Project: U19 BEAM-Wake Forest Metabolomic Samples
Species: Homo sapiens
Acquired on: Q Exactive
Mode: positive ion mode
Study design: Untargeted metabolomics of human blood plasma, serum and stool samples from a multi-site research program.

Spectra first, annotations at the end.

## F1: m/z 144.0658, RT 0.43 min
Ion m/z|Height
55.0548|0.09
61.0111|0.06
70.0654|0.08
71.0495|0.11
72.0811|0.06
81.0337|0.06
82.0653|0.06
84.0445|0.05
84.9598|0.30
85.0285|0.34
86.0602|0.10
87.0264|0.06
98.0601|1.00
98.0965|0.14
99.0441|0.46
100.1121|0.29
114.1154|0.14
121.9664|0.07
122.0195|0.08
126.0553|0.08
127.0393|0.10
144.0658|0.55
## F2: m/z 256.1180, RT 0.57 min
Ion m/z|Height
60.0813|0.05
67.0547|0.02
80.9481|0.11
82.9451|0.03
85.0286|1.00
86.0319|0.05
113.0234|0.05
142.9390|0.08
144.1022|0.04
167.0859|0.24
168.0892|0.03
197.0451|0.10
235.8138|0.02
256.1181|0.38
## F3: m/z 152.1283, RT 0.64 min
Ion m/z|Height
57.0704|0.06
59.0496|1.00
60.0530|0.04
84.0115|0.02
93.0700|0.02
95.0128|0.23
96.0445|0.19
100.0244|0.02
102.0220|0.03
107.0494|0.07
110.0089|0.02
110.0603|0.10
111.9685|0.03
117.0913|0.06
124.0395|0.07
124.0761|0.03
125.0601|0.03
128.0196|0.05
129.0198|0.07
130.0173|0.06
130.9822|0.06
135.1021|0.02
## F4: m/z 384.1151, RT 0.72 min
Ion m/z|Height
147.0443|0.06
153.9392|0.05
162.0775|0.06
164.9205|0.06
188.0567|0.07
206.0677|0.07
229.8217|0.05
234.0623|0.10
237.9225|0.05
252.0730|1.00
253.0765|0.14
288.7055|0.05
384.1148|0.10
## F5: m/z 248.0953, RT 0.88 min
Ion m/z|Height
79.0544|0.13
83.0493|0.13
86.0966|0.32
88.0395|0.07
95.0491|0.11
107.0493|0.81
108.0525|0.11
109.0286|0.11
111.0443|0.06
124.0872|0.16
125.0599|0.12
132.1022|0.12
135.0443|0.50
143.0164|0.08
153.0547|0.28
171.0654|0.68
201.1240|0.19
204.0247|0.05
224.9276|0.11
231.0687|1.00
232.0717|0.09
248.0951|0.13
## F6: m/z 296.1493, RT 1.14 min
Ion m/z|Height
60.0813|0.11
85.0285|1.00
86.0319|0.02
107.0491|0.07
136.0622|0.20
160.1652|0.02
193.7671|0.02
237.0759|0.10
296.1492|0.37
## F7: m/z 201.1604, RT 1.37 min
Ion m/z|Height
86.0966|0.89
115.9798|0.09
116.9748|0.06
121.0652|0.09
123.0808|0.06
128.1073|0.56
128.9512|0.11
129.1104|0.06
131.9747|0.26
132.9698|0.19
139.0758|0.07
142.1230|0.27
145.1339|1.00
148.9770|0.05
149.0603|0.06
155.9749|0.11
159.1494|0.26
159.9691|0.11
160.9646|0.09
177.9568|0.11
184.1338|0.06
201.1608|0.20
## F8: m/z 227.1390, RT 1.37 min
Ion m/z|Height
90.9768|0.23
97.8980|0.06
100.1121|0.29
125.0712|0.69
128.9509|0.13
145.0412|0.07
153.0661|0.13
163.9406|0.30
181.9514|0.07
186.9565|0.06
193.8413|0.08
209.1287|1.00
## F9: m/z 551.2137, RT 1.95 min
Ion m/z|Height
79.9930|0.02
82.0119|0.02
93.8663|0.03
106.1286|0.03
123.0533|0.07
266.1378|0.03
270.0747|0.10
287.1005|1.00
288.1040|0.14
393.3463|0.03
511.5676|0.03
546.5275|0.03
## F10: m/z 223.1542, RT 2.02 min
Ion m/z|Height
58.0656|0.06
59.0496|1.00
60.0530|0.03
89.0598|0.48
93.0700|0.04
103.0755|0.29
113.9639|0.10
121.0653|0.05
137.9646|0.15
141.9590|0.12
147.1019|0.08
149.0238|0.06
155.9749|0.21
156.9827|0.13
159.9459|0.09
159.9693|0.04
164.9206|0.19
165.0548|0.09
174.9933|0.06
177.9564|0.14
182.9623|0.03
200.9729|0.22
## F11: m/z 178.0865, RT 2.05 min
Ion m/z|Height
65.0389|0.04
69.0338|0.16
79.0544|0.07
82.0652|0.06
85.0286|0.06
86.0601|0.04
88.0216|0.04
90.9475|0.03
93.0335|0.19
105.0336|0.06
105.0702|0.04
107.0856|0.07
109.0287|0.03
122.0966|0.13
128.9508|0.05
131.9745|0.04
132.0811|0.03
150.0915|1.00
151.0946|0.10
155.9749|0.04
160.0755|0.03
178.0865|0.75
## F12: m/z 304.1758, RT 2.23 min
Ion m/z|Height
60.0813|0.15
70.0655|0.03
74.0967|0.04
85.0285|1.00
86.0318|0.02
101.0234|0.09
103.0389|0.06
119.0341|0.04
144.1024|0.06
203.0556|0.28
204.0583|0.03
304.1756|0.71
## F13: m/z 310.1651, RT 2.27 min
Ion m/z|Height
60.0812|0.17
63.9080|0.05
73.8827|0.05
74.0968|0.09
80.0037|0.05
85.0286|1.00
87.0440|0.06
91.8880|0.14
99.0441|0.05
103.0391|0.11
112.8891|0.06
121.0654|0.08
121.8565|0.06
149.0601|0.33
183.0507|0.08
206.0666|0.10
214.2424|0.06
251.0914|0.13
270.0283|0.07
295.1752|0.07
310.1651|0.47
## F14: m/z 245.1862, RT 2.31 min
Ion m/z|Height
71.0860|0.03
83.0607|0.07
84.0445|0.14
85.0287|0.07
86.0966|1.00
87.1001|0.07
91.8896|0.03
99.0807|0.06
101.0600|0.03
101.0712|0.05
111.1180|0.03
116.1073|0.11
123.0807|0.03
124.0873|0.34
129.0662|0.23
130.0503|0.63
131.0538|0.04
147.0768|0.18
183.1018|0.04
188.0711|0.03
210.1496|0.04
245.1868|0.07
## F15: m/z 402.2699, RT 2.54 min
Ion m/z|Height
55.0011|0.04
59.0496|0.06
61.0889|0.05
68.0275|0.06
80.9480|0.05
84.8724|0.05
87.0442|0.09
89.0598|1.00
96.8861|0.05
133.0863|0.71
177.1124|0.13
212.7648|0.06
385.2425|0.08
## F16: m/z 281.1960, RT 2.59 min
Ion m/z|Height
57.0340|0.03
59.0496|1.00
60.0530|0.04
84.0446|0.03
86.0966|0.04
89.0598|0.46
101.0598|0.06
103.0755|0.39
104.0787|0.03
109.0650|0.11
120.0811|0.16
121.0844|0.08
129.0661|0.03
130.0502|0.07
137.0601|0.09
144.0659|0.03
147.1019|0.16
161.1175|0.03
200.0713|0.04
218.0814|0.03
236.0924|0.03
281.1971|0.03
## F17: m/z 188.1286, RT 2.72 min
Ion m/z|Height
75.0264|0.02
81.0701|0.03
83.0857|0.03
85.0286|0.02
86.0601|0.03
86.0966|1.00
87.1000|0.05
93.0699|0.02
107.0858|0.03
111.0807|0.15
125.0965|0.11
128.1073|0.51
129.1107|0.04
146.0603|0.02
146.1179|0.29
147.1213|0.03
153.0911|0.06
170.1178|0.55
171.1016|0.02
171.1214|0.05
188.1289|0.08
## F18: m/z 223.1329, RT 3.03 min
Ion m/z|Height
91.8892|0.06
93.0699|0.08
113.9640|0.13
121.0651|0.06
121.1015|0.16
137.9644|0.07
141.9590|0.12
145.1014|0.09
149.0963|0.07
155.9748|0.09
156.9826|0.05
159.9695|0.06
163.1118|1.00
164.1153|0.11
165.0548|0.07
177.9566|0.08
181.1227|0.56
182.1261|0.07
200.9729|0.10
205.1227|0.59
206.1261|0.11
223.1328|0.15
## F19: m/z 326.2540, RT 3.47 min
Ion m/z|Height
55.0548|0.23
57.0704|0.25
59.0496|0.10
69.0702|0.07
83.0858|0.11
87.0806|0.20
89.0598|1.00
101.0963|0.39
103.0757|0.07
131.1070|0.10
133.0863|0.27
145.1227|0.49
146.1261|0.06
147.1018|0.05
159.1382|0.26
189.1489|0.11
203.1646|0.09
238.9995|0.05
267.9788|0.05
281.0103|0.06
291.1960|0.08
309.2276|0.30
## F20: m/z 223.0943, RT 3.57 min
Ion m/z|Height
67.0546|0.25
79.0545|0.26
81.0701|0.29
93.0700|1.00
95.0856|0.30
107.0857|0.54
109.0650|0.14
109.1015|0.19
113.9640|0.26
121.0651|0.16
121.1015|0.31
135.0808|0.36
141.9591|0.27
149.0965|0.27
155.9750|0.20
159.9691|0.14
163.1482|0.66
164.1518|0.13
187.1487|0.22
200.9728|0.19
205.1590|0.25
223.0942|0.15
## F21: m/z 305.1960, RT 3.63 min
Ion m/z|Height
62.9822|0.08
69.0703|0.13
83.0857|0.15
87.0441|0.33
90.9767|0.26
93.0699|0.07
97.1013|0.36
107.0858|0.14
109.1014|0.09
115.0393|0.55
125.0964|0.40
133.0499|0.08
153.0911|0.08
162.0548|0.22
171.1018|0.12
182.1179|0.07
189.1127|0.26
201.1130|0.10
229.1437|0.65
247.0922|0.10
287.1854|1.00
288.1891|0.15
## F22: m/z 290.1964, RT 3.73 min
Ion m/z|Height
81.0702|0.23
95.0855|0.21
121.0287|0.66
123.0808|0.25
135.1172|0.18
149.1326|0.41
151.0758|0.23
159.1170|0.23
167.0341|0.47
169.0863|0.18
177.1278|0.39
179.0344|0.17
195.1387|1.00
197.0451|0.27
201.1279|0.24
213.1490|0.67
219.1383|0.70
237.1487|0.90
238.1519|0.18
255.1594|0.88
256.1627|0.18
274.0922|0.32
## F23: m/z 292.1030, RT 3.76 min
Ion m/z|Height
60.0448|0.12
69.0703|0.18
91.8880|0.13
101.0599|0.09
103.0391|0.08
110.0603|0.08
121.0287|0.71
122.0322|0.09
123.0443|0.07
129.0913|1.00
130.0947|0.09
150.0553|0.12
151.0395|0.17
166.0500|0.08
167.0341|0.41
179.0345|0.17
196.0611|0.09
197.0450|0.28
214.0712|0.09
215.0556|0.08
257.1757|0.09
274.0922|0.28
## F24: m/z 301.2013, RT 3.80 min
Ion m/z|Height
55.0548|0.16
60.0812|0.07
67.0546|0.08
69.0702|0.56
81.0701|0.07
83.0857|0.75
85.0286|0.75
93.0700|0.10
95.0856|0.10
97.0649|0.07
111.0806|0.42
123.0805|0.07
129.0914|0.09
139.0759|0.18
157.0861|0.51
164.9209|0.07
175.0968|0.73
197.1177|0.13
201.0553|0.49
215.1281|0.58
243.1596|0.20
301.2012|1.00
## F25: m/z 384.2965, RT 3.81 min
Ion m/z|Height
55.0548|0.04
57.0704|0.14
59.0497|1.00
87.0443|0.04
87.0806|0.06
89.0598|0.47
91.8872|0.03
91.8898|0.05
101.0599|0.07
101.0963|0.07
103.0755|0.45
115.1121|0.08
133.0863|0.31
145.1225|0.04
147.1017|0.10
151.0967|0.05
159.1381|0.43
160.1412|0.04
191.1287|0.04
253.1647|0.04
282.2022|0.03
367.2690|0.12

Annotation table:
F1 (144.0658): C6H10NO3+; most likely C6H9NO3 as [M+H]+. No structure assigned. (p = 0.79).
Peak assignments: 55.0548: C4H7+ (loss of C2H3NO3); 70.0654: C4H8N+ (loss of C2H2O3); 71.0495: C4H7O+ (loss of C2H3NO2); 72.0811: C4H10N+ (loss of C2O3); 81.0337: C5H5O+ (loss of CH5NO2); 82.0653: C5H8N+ (loss of CH2O3); 84.0445: C4H6NO+ (loss of C2H4O2); 85.0285: C4H5O2+ (loss of C2H5NO); 86.0602: C4H8NO+ (loss of C2H2O2); 98.0601: C5H8NO+ (loss of CH2O2); 99.0441: C5H7O2+ (loss of CH3NO); 126.0553: C6H8NO2+ (loss of H2O); 127.0393: C6H7O3+ (loss of NH3); 144.0658: C6H10NO3+ (precursor)
F2 (256.1180): The ion is C12H18NO5+.
Peak assignments: 60.0813: C3H10N+ (loss of C9H8O5); 85.0286: C4H5O2+ (loss of C8H13NO3); 113.0234: C5H5O3+ (loss of C7H13NO2); 144.1022: C7H14NO2+ (loss of C5H4O3); 197.0451: C9H9O5+ (loss of C3H9N); 256.1181: C12H18NO5+ (precursor)
F3 (152.1283): C6H18NO3+; most likely C6H14O3 as [M+NH4]+. No structure assigned. Likely class: Organooxygen compounds.
Candidates for C6H14O3 [M+NH4]+, with the chance of each: 0.12 poly(propylene glycol) macromolecule, CC(O)COC(C)CO; 0.07 1,1'-oxydi-2-propanol, CC(O)COCC(C)O; 0.81 not listed
Peak assignments: 57.0704: C4H9+ (loss of C2H9NO3); 59.0496: C3H7O+ (loss of C3H11NO2); 117.0913: C6H13O2+ (loss of H2O + NH3)
F4 (384.1151): [M+H]+ of C14H17N5O8. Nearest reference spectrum S-N6-succinyladenosine, O=C(O)CC(Nc1ncnc2c1ncn2C1OC(CO)C(O)C1O)C(=O)O; the fit is partial, so an isomer is as likely.
Peak assignments: 162.0775: C7H8N5+; 188.0567: C8H6N5O+ (loss of C6H12O7); 206.0677: C8H8N5O2+ (loss of C6H10O6); 234.0623: C9H8N5O3+ (loss of C5H10O5); 252.0730: C9H10N5O4+ (loss of C5H8O4); 384.1148: C14H18N5O8+ (precursor)
F5 (248.0953): The ion is C10H18NO4S+.
Peak assignments: 79.0544: C6H7+ (loss of C4H11NO4S); 83.0493: C5H7O+ (loss of C5H11NO3S); 95.0491: C6H7O+ (loss of C4H11NO3S); 107.0493: C7H7O+ (loss of C3H11NO3S); 109.0286: C6H5O2+ (loss of C4H13NO2S); 111.0443: C6H7O2+ (loss of C4H11NO2S); 125.0599: C7H9O2+ (loss of C3H9NO2S); 135.0443: C8H7O2+ (loss of C2H11NO2S); 143.0164: C6H7O2S+ (loss of C4H11NO2); 153.0547: C8H9O3+ (loss of C2H9NOS); 171.0654: C8H11O4+ (loss of C2H7NS); 231.0687: C10H15O4S+ (loss of NH3); 248.0951: C10H18NO4S+ (precursor)
F6 (296.1493): The ion is C15H22NO5+. Likely class: Fatty Acyls.
Candidates for C15H21NO5 [M+H]+, with the chance of each: 0.28 4-hydroxyphenylacetoylcarnitine, C[N+](C)(C)CC(CC(=O)[O-])OC(=O)Cc1ccc(O)cc1; 0.03 C[N+](C)(C)CC(CC(=O)[O-])OC(=O)Cc1cccc(O)c1 (in silico); 0.69 not listed
Peak assignments: 60.0813: C3H10N+; 85.0285: C4H5O2+; 107.0491: C7H7O+ (loss of C8H15NO4); 237.0759: C12H13O5+ (loss of C3H9N); 296.1492: C15H22NO5+ (precursor)
F7 (201.1604): [M+H]+ of C10H20N2O2; a weak lead is CCC(=O)NCCCCCNC(C)=O or something close to it. This structure is predicted, not taken from a compound database. Likely class: Carboxylic acids and derivatives. (p = 0.90).
Candidates for C10H20N2O2 [M+H]+, with the chance of each: 0.90 CCC(=O)NCCCCCNC(C)=O (in silico); 0.10 not listed
Peak assignments: 86.0966: C5H12N+ (loss of C5H9NO2); 123.0808: C8H11O+ (loss of C2H10N2O); 128.1073: C7H14NO+ (loss of C3H7NO); 142.1230: C8H16NO+ (loss of C2H5NO); 145.1339: C7H17N2O+ (loss of C3H4O); 159.1494: C8H19N2O+ (loss of C2H2O); 184.1338: C10H18NO2+ (loss of NH3); 201.1608: C10H21N2O2+ (precursor)
F8 (227.1390): C11H19N2O3+; most likely C11H18N2O3 as [M+H]+. No structure assigned. (p = 0.95).
Peak assignments: 100.1121: C6H14N+ (loss of C5H5NO3); 125.0712: C6H9N2O+ (loss of C5H10O2); 153.0661: C7H9N2O2+ (loss of C4H10O); 209.1287: C11H17N2O2+ (loss of H2O)
F9 (551.2137): The ion is C26H32N4NaO8+. (p = 0.99).
Peak assignments: 123.0533: C4H8N2NaO+; 270.0747: C13H13NNaO4+; 287.1005: C13H16N2NaO4+
F10 (223.1542): C10H23O5+; most likely C10H22O5 as [M+H]+. No structure assigned.
Peak assignments: 59.0496: C3H7O+ (loss of C7H16O4); 89.0598: C4H9O2+ (loss of C6H14O3); 103.0755: C5H11O2+ (loss of C5H12O3); 121.0653: C8H9O+ (loss of C2H14O4); 147.1019: C7H15O3+ (loss of C3H8O2)
F11 (178.0865): The ion is C10H12NO2+. (p = 0.97).
Peak assignments: 69.0338: C4H5O+ (loss of C6H7NO); 79.0544: C6H7+ (loss of C4H5NO2); 82.0652: C5H8N+ (loss of C5H4O2); 85.0286: C4H5O2+ (loss of C6H7N); 93.0335: C6H5O+ (loss of C4H7NO); 105.0336: C7H5O+ (loss of C3H7NO); 105.0702: C8H9+ (loss of C2H3NO2); 107.0856: C8H11+ (loss of C2HNO2); 122.0966: C8H12N+ (loss of C2O2); 150.0915: C9H12NO+ (loss of CO); 178.0865: C10H12NO2+ (precursor)
F12 (304.1758): Lipid: CAR 7:1;O2 (C14H25NO6, [M+H]+). The places of the oxygens and of any double bond are not determined.
Peak assignments: 60.0813: C3H10N+; 85.0285: C4H5O2+; 101.0234: C4H5O3+; 103.0389: C4H7O3+; 144.1024: C7H14NO2+ (loss of C7H12O4); 203.0556: C8H11O6+ (loss of C6H15N); 304.1756: C14H26NO6+ (precursor)
F13 (310.1651): The ion is C16H24NO5+. (p = 0.94).
Peak assignments: 60.0812: C3H10N+; 74.0968: C4H12N+; 85.0286: C4H5O2+; 87.0440: C4H7O2+; 99.0441: C5H7O2+; 103.0391: C4H7O3+; 121.0654: C8H9O+ (loss of C8H15NO4); 149.0601: C9H9O2+ (loss of C7H15NO3); 251.0914: C13H15O5+ (loss of C3H9N); 310.1651: C16H24NO5+ (precursor)
F14 (245.1862): C12H25N2O3+; most likely C12H24N2O3 as [M+H]+. No structure assigned.
Peak assignments: 83.0607: C4H7N2+ (loss of C8H18O3); 84.0445: C4H6NO+ (loss of C8H19NO2); 85.0287: C4H5O2+ (loss of C8H20N2O); 86.0966: C5H12N+ (loss of C7H13NO3); 99.0807: C6H11O+ (loss of C6H14N2O2); 101.0712: C4H9N2O+ (loss of C8H16O2); 116.1073: C6H14NO+ (loss of C6H11NO2); 129.0662: C5H9N2O2+ (loss of C7H16O); 130.0503: C5H8NO3+ (loss of C7H17N); 147.0768: C5H11N2O3+ (loss of C7H14); 245.1868: C12H25N2O3+ (precursor)
F15 (402.2699): C17H40NO9+; most likely C17H36O9 as [M+NH4]+. No structure assigned. Likely class: Organooxygen compounds.
Candidates for C17H36O9 [M+NH4]+, with the chance of each: 0.23 COCCOCCOCCOCCOCCOCCOCCOCCO; 0.06 OCCOCCOCCOCCCOCCOCCOCCOCCO (in silico); 0.03 OCCOCCOCCCOCCOCCOCCOCCOCCO (in silico); 0.68 not listed
Peak assignments: 59.0496: C3H7O+; 87.0442: C4H7O2+; 89.0598: C4H9O2+; 133.0863: C6H13O3+; 177.1124: C8H17O4+
F16 (281.1960): Precursor ion composition C13H29O6+; no structure assigned.
Peak assignments: 59.0496: C3H7O+; 89.0598: C4H9O2+ (loss of C9H20O4); 101.0598: C5H9O2+ (loss of C8H20O4); 103.0755: C5H11O2+ (loss of C8H18O4); 109.0650: C7H9O+ (loss of C6H20O5); 137.0601: C8H9O2+ (loss of C5H20O4); 147.1019: C7H15O3+ (loss of C6H14O3); 281.1971: C13H29O6+ (precursor)
F17 (188.1286): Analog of N-acetyl-l-leucine (CC(=O)NC(CC(C)C)C(=O)O); mass difference +14.0157, +CH2. That gives C9H17NO3 ([M+H]+). Likely change: one more CH2 (methylated form or homolog). The link is tentative.
Peak assignments: 86.0966: C5H12N+ (loss of C4H6O3); 128.1073: C7H14NO+ (loss of C2H4O2); 146.1179: C7H16NO2+ (loss of C2H2O); 170.1178: C9H16NO2+ (loss of H2O); 188.1289: C9H18NO3+ (precursor)
F18 (223.1329): C13H19O3+; most likely C13H18O3 as [M+H]+. No structure assigned. (p = 0.93).
Peak assignments: 93.0699: C7H9+ (loss of C6H10O3); 121.0651: C8H9O+ (loss of C5H10O2); 121.1015: C9H13+ (loss of C4H6O3); 145.1014: C11H13+ (loss of C2H6O3); 149.0963: C10H13O+ (loss of C3H6O2); 163.1118: C11H15O+ (loss of C2H4O2); 165.0548: C9H9O3+ (loss of C4H10); 181.1227: C11H17O2+ (loss of C2H2O); 205.1227: C13H17O2+ (loss of H2O); 223.1328: C13H19O3+ (precursor)
F19 (326.2540): C15H36NO6+; most likely C15H32O6 as [M+NH4]+. No structure assigned. (p = 0.99).
Candidates for C15H32O6 [M+NH4]+, with the chance of each: 0.12 CCCCOCCOCCCOCCOCCOCCO (in silico); 0.88 not listed
Peak assignments: 55.0548: C4H7+; 57.0704: C4H9+; 59.0496: C3H7O+; 69.0702: C5H9+; 83.0858: C6H11+; 87.0806: C5H11O+; 89.0598: C4H9O2+; 101.0963: C6H13O+; 103.0757: C5H11O2+; 131.1070: C7H15O2+ (loss of C8H21NO4); 133.0863: C6H13O3+ (loss of C9H23NO3); 145.1227: C8H17O2+ (loss of C7H19NO4); 147.1018: C7H15O3+ (loss of C8H21NO3); 159.1382: C9H19O2+ (loss of C6H17NO4); 309.2276: C15H33O6+ (loss of NH3)
F20 (223.0943): The ion is C10H16NaO4+. This ion alone may not settle the call. (p = 0.97).
Peak assignments: 67.0546: C5H7+ (loss of C5H9NaO4); 79.0545: C6H7+ (loss of C4H9NaO4); 81.0701: C6H9+ (loss of C4H7NaO4); 93.0700: C7H9+ (loss of C3H7NaO4); 95.0856: C7H11+ (loss of C3H5NaO4); 107.0857: C8H11+ (loss of C2H5NaO4); 109.0650: C7H9O+ (loss of C3H7NaO3); 109.1015: C8H13+ (loss of C2H3NaO4); 121.0651: C8H9O+ (loss of C2H7NaO3); 121.1015: C9H13+ (loss of CH3NaO4); 135.0808: C9H11O+ (loss of CH5NaO3); 149.0965: C10H13O+ (loss of H3NaO3); 223.0942: C10H16NaO4+ (precursor)
F21 (305.1960): C15H29O6+; most likely C15H28O6 as [M+H]+. No structure assigned.
Candidates for C15H28O6 [M+H]+, with the chance of each: 0.16 bis(3-hydroxy-2,2-dimethylpropyl) pentanedioate, CC(C)(CO)COC(=O)CCCC(=O)OCC(C)(C)CO; 0.05 O=C(CCCC(=O)OCCCCCO)OCCCCCO (in silico); 0.79 not listed
Peak assignments: 69.0703: C5H9+; 83.0857: C6H11+; 87.0441: C4H7O2+; 93.0699: C7H9+; 97.1013: C7H13+; 107.0858: C8H11+ (loss of C7H18O6); 109.1014: C8H13+ (loss of C7H16O6); 115.0393: C5H7O3+ (loss of C10H22O3); 125.0964: C8H13O+ (loss of C7H16O5); 133.0499: C5H9O4+ (loss of C10H20O2); 153.0911: C9H13O2+ (loss of C6H16O4); 171.1018: C9H15O3+ (loss of C6H14O3); 189.1127: C9H17O4+ (loss of C6H12O2); 201.1130: C10H17O4+ (loss of C5H12O2); 229.1437: C12H21O4+ (loss of C3H8O2); 287.1854: C15H27O5+ (loss of H2O)
F22 (290.1964): C14H28NO5+; most likely C14H24O5 as [M+NH4]+. No structure assigned. (p = 0.95).
Candidates for C14H24O5 [M+NH4]+, with the chance of each: 0.27 8-[5-(carboxymethyl)oxolan-2-yl]octanoic acid, O=C(O)CCCCCCCC1CCC(CC(=O)O)O1; 0.73 not listed
Peak assignments: 81.0702: C6H9+; 95.0855: C7H11+ (loss of C7H17NO5); 121.0287: C7H5O2+ (loss of C7H23NO3); 123.0808: C8H11O+ (loss of C6H17NO4); 135.1172: C10H15+ (loss of C4H13NO5); 149.1326: C11H17+ (loss of C3H11NO5); 151.0758: C9H11O2+ (loss of C5H17NO3); 159.1170: C12H15+ (loss of C2H13NO5); 177.1278: C12H17O+ (loss of C2H11NO4); 195.1387: C12H19O2+ (loss of C2H9NO3); 201.1279: C14H17O+ (loss of H11NO4); 213.1490: C12H21O3+ (loss of C2H7NO2); 219.1383: C14H19O2+ (loss of H9NO3); 237.1487: C14H21O3+ (loss of 2 H2O + NH3); 255.1594: C14H23O4+ (loss of H2O + NH3)
F23 (292.1030): The ion is C11H18NO8+.
Peak assignments: 60.0448: C2H6NO+; 69.0703: C5H9+; 101.0599: C5H9O2+ (loss of C6H9NO6); 103.0391: C4H7O3+ (loss of C7H11NO5); 110.0603: C6H8NO+ (loss of C5H10O7); 121.0287: C7H5O2+ (loss of C4H13NO6); 123.0443: C7H7O2+ (loss of C4H11NO6); 129.0913: C7H13O2+ (loss of C4H5NO6); 150.0553: C8H8NO2+ (loss of C3H10O6); 151.0395: C8H7O3+ (loss of C3H11NO5); 166.0500: C8H8NO3+ (loss of C3H10O5); 167.0341: C8H7O4+ (loss of C3H11NO4); 179.0345: C9H7O4+ (loss of C2H11NO4); 196.0611: C9H10NO4+ (loss of C2H8O4); 197.0450: C9H9O5+ (loss of C2H9NO3); 214.0712: C9H12NO5+ (loss of C2H6O3); 215.0556: C9H11O6+ (loss of C2H7NO2); 274.0922: C11H16NO7+ (loss of H2O)
F24 (301.2013): Best ion formula, uncertain: C16H29O5+.
Peak assignments: 55.0548: C4H7+; 67.0546: C5H7+; 69.0702: C5H9+; 81.0701: C6H9+; 83.0857: C6H11+; 85.0286: C4H5O2+; 93.0700: C7H9+; 95.0856: C7H11+; 97.0649: C6H9O+; 111.0806: C7H11O+ (loss of C9H18O4); 123.0805: C8H11O+ (loss of C8H18O4); 129.0914: C7H13O2+ (loss of C9H16O3); 139.0759: C8H11O2+ (loss of C8H18O3); 157.0861: C8H13O3+ (loss of C8H16O2); 175.0968: C8H15O4+ (loss of C8H14O); 197.1177: C11H17O3+ (loss of C5H12O2); 215.1281: C11H19O4+ (loss of C5H10O); 243.1596: C13H23O4+ (loss of C3H6O); 301.2012: C16H29O5+ (precursor)
F25 (384.2965): C18H42NO7+; most likely C18H38O7 as [M+NH4]+. No structure assigned.
Candidates for C18H38O7 [M+NH4]+, with the chance of each: 0.07 CCCCOCCCOCCOCCOCCOCCOCCOC (in silico); 0.06 CCCCCOCCOCCOCCOCCOCCOCCOC; 0.87 not listed
Peak assignments: 55.0548: C4H7+; 57.0704: C4H9+; 59.0497: C3H7O+; 87.0806: C5H11O+; 89.0598: C4H9O2+; 101.0599: C5H9O2+; 101.0963: C6H13O+; 103.0755: C5H11O2+; 115.1121: C7H15O+; 133.0863: C6H13O3+; 147.1017: C7H15O3+; 151.0967: C6H15O4+; 159.1381: C9H19O2+; 191.1287: C9H19O4+ (loss of C9H23NO3); 367.2690: C18H39O7+ (loss of NH3)
